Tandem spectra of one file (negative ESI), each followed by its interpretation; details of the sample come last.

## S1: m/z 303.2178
weak, <10% at m/z 185.119 [C10H17O3-],141.093 [C8H13O2-],243.196 [C14H27O3-],113.097 [C7H13O-],285.207 [C16H29O4-],143.108 [C8H15O2-],143.072 [C7H11O3-],99.081 [C6H11O-],151.003,157.124 [C9H17O2-],125.024,157.086,153.009,285.043,73.030,223.170.
medium, 10-50% at m/z 59.014 [C2H3O2-].
strong, >50% at m/z 303.218 [precursor].
What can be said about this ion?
The ion is C16H31O5-. Likely class: Fatty Acyls. Estimated probability 0.99. Energy setting: 27.5.

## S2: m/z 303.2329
weak, <10% at m/z 59.014 [C2H3O2-],101.953,128.144,66.973.
strong, >50% at m/z 303.233 [precursor].
Best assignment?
The ion is C20H31O2-. Estimated probability 0.98. Energy setting: 27.5.

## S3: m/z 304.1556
weak, <10% at m/z 232.170 [C15H22NO-].
medium, 10-50% at m/z 304.155 [precursor].
strong, >50% at m/z 260.166 [C16H22NO2-].
Best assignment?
Likely formula C17H23NO4 ([M-H]-, ion C17H22NO4-). Estimated probability 0.96. Energy setting: 27.5.

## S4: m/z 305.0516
weak, <10% at m/z 111.045 [C6H7O2-],130.999 [C4H3O5-],109.030 [C6H5O2-],137.025 [C7H5O3-],163.040,287.041.
medium, 10-50% at m/z 305.051 [precursor].
strong, >50% at m/z 87.009 [C3H3O3-].
Annotation?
The ion is C11H13O10-. Estimated probability 0.90. Energy setting: 27.5.

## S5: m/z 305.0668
weak, <10% at m/z 111.045 [C6H7O2-],164.012,221.046 [C11H9O5-],204.043,177.056 [C10H9O3-],109.029 [C6H5O2-],123.009,95.050 [C6H7O-],261.077 [C14H13O5-],83.014 [C4H3O2-],191.071 [C11H11O3-].
medium, 10-50% at m/z 137.024 [C7H5O3-],165.019 [C8H5O4-],167.035 [C8H7O4-],219.066 [C12H11O4-],179.035 [C9H7O4- from *C1Oc2cc(O)cc(O)c2CC1O],139.040 [C7H7O3-].
strong, >50% at m/z 125.024 [C6H5O3- from *c1cc(O)c(O)c(O)c1],305.067 [precursor].
What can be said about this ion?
Level 2: Epigallocatechin | C15H14O7 | [M-H]- | Oc1cc(O)c2c(c1)OC(c1cc(O)c(O)c(O)c1)C(O)C2. Energy setting: 27.5.

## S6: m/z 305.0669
weak, <10% at m/z 221.046 [C11H9O5-],261.077 [C14H13O5-],164.012,59.014,109.029 [C6H5O2-],177.056 [C10H9O3-],123.009,204.043,89.024,203.035 [C11H7O4-],175.040 [C10H7O3-],57.035 [C3H5O-],161.024 [C9H5O3-],95.050 [C6H7O-],191.072 [C11H11O3-],71.014,83.014 [C4H3O2-],101.024,124.016.
medium, 10-50% at m/z 137.025 [C7H5O3-],167.035 [C8H7O4-],165.019 [C8H5O4-],139.040 [C7H7O3-],179.035 [C9H7O4- from *C1Oc2cc(O)cc(O)c2CC1O],219.066 [C12H11O4-],111.045 [C6H7O2-].
strong, >50% at m/z 125.024 [C6H5O3- from *c1cc(O)c(O)c(O)c1],305.067 [precursor].
Annotation?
Epigallocatechin, C15H14O7, [M-H]-, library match (level 2). SMILES Oc1cc(O)c2c(c1)OC(c1cc(O)c(O)c(O)c1)C(O)C2. Energy setting: 27.5.

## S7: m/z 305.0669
weak, <10% at m/z 195.030 [C9H7O5-],83.014 [C4H3O2-],57.034 [C3H5O-],123.045 [C7H7O2-],151.004,167.034 [C8H7O4-],149.025 [C8H5O3-],164.011,261.077,189.056,219.065,261.041,233.045,217.051,121.029,192.005,177.056,234.261,277.701.
medium, 10-50% at m/z 305.066 [precursor],161.024 [C9H5O3-],137.024 [C7H5O3-],109.030 [C6H5O2-],165.019 [C8H5O4-],287.056 [C15H11O6-],151.040 [C8H7O3-].
strong, >50% at m/z 125.024 [C6H5O3-],153.019 [C7H5O4-].
Best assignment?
The ion is C15H13O7-. Estimated probability 1.00. Energy setting: 27.5.

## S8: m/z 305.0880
weak, <10% at m/z 59.014 [C2H3O2-],125.024 [C6H5O3-],85.030 [C4H5O2-],137.024 [C7H5O3-],103.040 [C4H7O3-],111.045 [C6H7O2-],101.025,109.029,72.993,139.039,191.056.
medium, 10-50% at m/z 147.066 [C6H11O4-],71.014 [C3H3O2-].
strong, >50% at m/z 175.025 [C6H7O6-],115.004 [C4H3O4-],87.009 [C3H3O3-],305.088 [precursor].
Annotation?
Likely formula C12H18O9 ([M-H]-, ion C12H17O9-). Estimated probability 0.92. Energy setting: 27.5.
Structure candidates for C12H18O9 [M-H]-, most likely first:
- CC(C)(CO)C(O)C(=O)OC1C(=O)C(=O)OC1C(O)CO 0.07
- CC(C)(CO)C(O)C(=O)OCC(O)C1OC(=O)C(O)=C1O 0.04
- none of these 0.89

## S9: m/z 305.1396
weak, <10% at m/z 261.150 [C16H21O3-],151.040 [C8H7O3-],137.024 [C7H5O3-],155.035 [C7H7O4-],195.030,149.025,177.020.
medium, 10-50% at m/z 153.019 [C7H5O4-],194.022 [C9H6O5-•].
strong, >50% at m/z 150.032 [C8H6O3-•],305.140 [precursor].
Best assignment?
Likely formula C17H22O5 ([M-H]-, ion C17H21O5-). Likely class: Cinnamic acids and derivatives. Estimated probability 0.99. Energy setting: 27.5.
Structure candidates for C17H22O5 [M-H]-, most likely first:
- CCCCCC=CCOC(=O)C=Cc1cc(O)c(O)c(O)c1 (in silico) 0.11
- none of these 0.89

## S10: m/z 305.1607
weak, <10% at m/z 57.034 [C3H5O-],55.019 [C3H3O-],165.019 [C8H5O4-],179.035,219.065,159.030 [C6H7O5-].
medium, 10-50% at m/z 85.030 [C4H5O2-],161.045 [C6H9O5-],113.024 [C5H5O3-],305.161 [precursor],73.029 [C3H5O2-],157.087 [C8H13O3-],143.108 [C8H15O2-],83.014 [C4H3O2-],137.024 [C7H5O3-],143.071 [C7H11O3-],89.024 [C3H5O3-],217.108 [C10H17O5-],109.030 [C6H5O2-],87.009 [C3H3O3-],139.040 [C7H7O3-],153.019 [C7H5O4-],167.035 [C8H7O4-],99.009 [C4H3O3-].
strong, >50% at m/z 71.014 [C3H3O2-],101.024 [C4H5O3-],59.014 [C2H3O2-],125.024 [C6H5O3-].
Annotation?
The ion is C14H25O7-. Estimated probability 1.00. Energy setting: 27.5.

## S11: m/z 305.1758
weak, <10% at m/z 233.119 [C14H17O3-],121.066 [C8H9O-],59.014 [C2H3O2-],127.077,231.139,271.134,81.035,147.081,135.081,111.045,269.154,75.989,83.050,273.710.
medium, 10-50% at m/z 71.050 [C4H7O-],189.128 [C13H17O-],205.160 [C14H21O-],95.050 [C6H7O-],109.066 [C7H9O-],165.092 [C10H13O2-],249.150 [C15H21O3-],243.176 [C17H23O-].
strong, >50% at m/z 305.176 [precursor],287.165 [C18H23O3-].
Which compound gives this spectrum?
Likely formula C18H26O4 ([M-H]-, ion C18H25O4-). Estimated probability 0.98. Energy setting: 27.5.
Structure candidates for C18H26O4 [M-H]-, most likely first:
- CCC(O)C=CC1C(=O)C=CC1CC=CCCCCC(=O)O 0.09
- CCC(=O)C=CC1=C(CCCCCCCC(=O)O)C(=O)CC1 (in silico) 0.05
- none of these 0.86

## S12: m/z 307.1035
weak, <10% at m/z 73.029 [C3H5O2-],161.046 [C6H9O5-],99.009 [C4H3O3-],191.056 [C7H11O6-],83.014 [C4H3O2-],157.066 [C11H9O-],87.009 [C3H3O3-],95.014 [C5H3O2-],263.055,93.034 [C6H5O-],173.046 [C7H9O5-],72.993,129.019,189.019,173.061,119.050,127.040.
medium, 10-50% at m/z 71.014 [C3H3O2-],89.024 [C3H5O3-],101.024 [C4H5O3-],113.024 [C5H5O3-],85.030 [C4H5O2-],190.027 [C10H6O4-•],119.035 [C4H7O4-],112.988 [C4HO4-].
strong, >50% at m/z 307.103 [precursor],59.014 [C2H3O2-].
Best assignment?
Likely formula C12H20O9 ([M-H]-, ion C12H19O9-). Estimated probability 0.94. Energy setting: 27.5.

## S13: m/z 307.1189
weak, <10% at m/z 149.097 [C10H13O-],162.068,193.123 [C12H17O2-],109.066 [C7H9O-],122.037,108.022,201.129,107.050,191.144,245.119,177.128.
medium, 10-50% at m/z 263.129 [C15H19O4-],165.128,95.014 [C5H3O2-],69.035 [C4H5O-],191.108 [C12H15O2-].
strong, >50% at m/z 307.119 [precursor],219.139 [C14H19O2-].
Annotation?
Likely formula C16H20O6 ([M-H]-, ion C16H19O6-). Estimated probability 0.99. Energy setting: 27.5.
Structure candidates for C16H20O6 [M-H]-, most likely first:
- nodulisporacid A, CCC(C)CC1(C)C=CC(=C2C(=O)OC(CC(=O)O)C2=O)O1 0.42
- CC(C)CCC(C=CC1CC(=O)OC1=O)C1CC(=O)OC1=O 0.08
- 3-[2-(2,5-dioxooxolan-3-yl)oct-3-enyl]oxolane-2,5-dione, CCCCC=CC(CC1CC(=O)OC1=O)C1CC(=O)OC1=O 0.05
- none of these 0.45

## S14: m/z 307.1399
weak, <10% at m/z 119.035 [C4H7O4-],73.029 [C3H5O2-],125.024 [C6H5O3-],85.030,83.014,99.082,189.079,225.119.
medium, 10-50% at m/z 59.014 [C2H3O2-],89.024 [C3H5O3-],71.014 [C3H3O2-],101.024 [C4H5O3-],127.076 [C7H11O2-],113.024 [C5H5O3-],145.087 [C7H13O3-].
strong, >50% at m/z 307.140 [precursor].
Identity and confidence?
The ion is C13H23O8-. Likely class: Fatty Acyls. Estimated probability 1.00. Energy setting: 27.5.

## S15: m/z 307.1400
weak, <10% at m/z 113.024 [C5H5O3-],127.077 [C7H11O2-],119.035 [C4H7O4-],85.030 [C4H5O2-],83.014 [C4H3O2-],200.819,183.908,216.895.
medium, 10-50% at m/z 59.014 [C2H3O2-],89.024 [C3H5O3-],71.014 [C3H3O2-],101.024 [C4H5O3-],145.087 [C7H13O3-].
strong, >50% at m/z 307.140 [precursor].
Annotation?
The ion is C13H23O8-. Likely class: Fatty Acyls. Estimated probability 1.00. Energy setting: 27.5.

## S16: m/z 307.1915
weak, <10% at m/z 307.192 [precursor],111.045 [C6H7O2-],195.139 [C12H19O2-],245.191 [C17H25O-],71.050 [C4H7O-],127.076 [C7H11O2-].
medium, 10-50% at m/z 109.066 [C7H9O-].
strong, >50% at m/z 289.181 [C18H25O3-].
Identity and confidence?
Likely formula C18H28O4 ([M-H]-, ion C18H27O4-). Estimated probability 0.99. Energy setting: 27.5.
Structure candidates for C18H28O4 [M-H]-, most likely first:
- 8-[2-oxo-5-[(E)-3-oxopent-1-enyl]cyclopentyl]octanoic acid, CCC(=O)C=CC1CCC(=O)C1CCCCCCCC(=O)O 0.22
- none of these 0.78

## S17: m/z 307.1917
weak, <10% at m/z 59.014 [C2H3O2-],163.113 [C11H15O-],95.050 [C6H7O-],71.014 [C3H3O2-],153.129 [C10H17O-],191.145 [C13H19O-],167.107 [C10H15O2-],83.050 [C5H7O-],137.098 [C9H13O-],125.098 [C8H13O-],123.044 [C7H7O2-],177.128 [C12H17O-],179.108 [C11H15O2-],153.092 [C9H13O2-].
medium, 10-50% at m/z 289.181 [C18H25O3-],245.191 [C17H25O-],181.124 [C11H17O2-],165.129 [C11H17O-],151.113 [C10H15O-],191.108 [C12H15O2-],97.066 [C6H9O-],111.081 [C7H11O-],263.202 [C17H27O2-],57.035 [C3H5O-],211.134 [C12H19O3-],155.108 [C9H15O2-].
strong, >50% at m/z 307.192 [precursor],209.118 [C12H17O3-].
Identity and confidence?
Likely formula C18H28O4 ([M-H]-, ion C18H27O4-). Estimated probability 0.99. Energy setting: 27.5.

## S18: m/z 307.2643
weak, <10% at m/z 59.014 [C2H3O2-],83.050 [C5H7O-],263.817,162.984,289.251.
strong, >50% at m/z 307.265 [precursor].
Best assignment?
The ion is C20H35O2-. Estimated probability 1.00. Energy setting: 27.5.

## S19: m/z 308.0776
weak, <10% at m/z 115.004 [C4H3O4-],134.037,149.061 [C9H9O2-],71.014,114.020,193.051,175.040.
medium, 10-50% at m/z 88.040 [C3H6NO2-],308.078 [precursor].
strong, >50% at m/z 132.030 [C4H6NO4-].
Which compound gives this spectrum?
Likely formula C14H15NO7 ([M-H]-, ion C14H14NO7-). Likely class: Carboxylic acids and derivatives. Estimated probability 1.00. Energy setting: 27.5.
Structure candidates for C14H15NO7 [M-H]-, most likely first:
- Feruloylaspartic acid, COc1cc(C=CC(=O)NC(CC(=O)O)C(=O)O)ccc1O 0.34
- none of these 0.66

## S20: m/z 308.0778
weak, <10% at m/z 264.088 [C13H14NO5-],123.046 [C7H7O2-],246.077 [C13H12NO4-],175.040 [C10H7O3-],162.033,187.064,88.041,177.080,108.022,170.041,204.066,160.016,162.971,177.056,59.014.
medium, 10-50% at m/z 149.061 [C9H9O2-],192.067 [C10H10NO3-],132.030 [C4H6NO4-],115.004 [C4H3O4-],193.050 [C10H9O4-],114.020 [C4H4NO3-],71.014 [C3H3O2-].
strong, >50% at m/z 308.078 [precursor],134.038 [C8H6O2-•].
Best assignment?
Likely formula C14H15NO7 ([M-H]-, ion C14H14NO7-). Estimated probability 0.99. Energy setting: 27.5.
Structure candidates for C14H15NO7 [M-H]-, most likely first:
- COc1ccc(C=CC(=O)NC(CC(=O)O)C(=O)O)c(O)c1 (in silico) 0.13
- Feruloylaspartic acid, COc1cc(C=CC(=O)NC(CC(=O)O)C(=O)O)ccc1O 0.05
- none of these 0.82

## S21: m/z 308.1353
weak, <10% at m/z 128.036 [C5H6NO3-].
strong, >50% at m/z 114.056 [C5H8NO2-].
What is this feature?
The ion is C12H22NO8-. Estimated probability 0.90. Energy setting: 27.5.
Structure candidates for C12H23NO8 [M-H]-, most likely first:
- OCC1NCC(O)C(OC2CC(O)C(O)C(CO)O2)C1O 0.07
- OCC1CC(O)C(O)C(OC2C(O)CNC(CO)C2O)O1 0.03
- none of these 0.90

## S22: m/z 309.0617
weak, <10% at m/z 178.027,117.034 [C8H5O-].
medium, 10-50% at m/z 71.014 [C3H3O2-],149.061 [C9H9O2- from *C=Cc1ccc(O)c(OC)c1],115.003 [C4H3O4- from *C(CC(=O)O)C(=O)O].
strong, >50% at m/z 134.037 [C8H6O2-•],193.051 [C10H9O4- from *OC(=O)C=Cc1ccc(O)c(OC)c1].
Identity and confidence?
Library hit: feruloyl malate; C14H14O8; [M-H]-; COc1cc(C=CC(=O)OC(CC(=O)O)C(=O)O)ccc1O. A positional isomer or stereoisomer could give the same spectrum. (Cinnamic acids and derivatives). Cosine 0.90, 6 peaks. Energy setting: 27.5.

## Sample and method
Source given for the study: Taxus wallichiana var. chinensis
Mass spectrometer: Q Exactive
Dataset: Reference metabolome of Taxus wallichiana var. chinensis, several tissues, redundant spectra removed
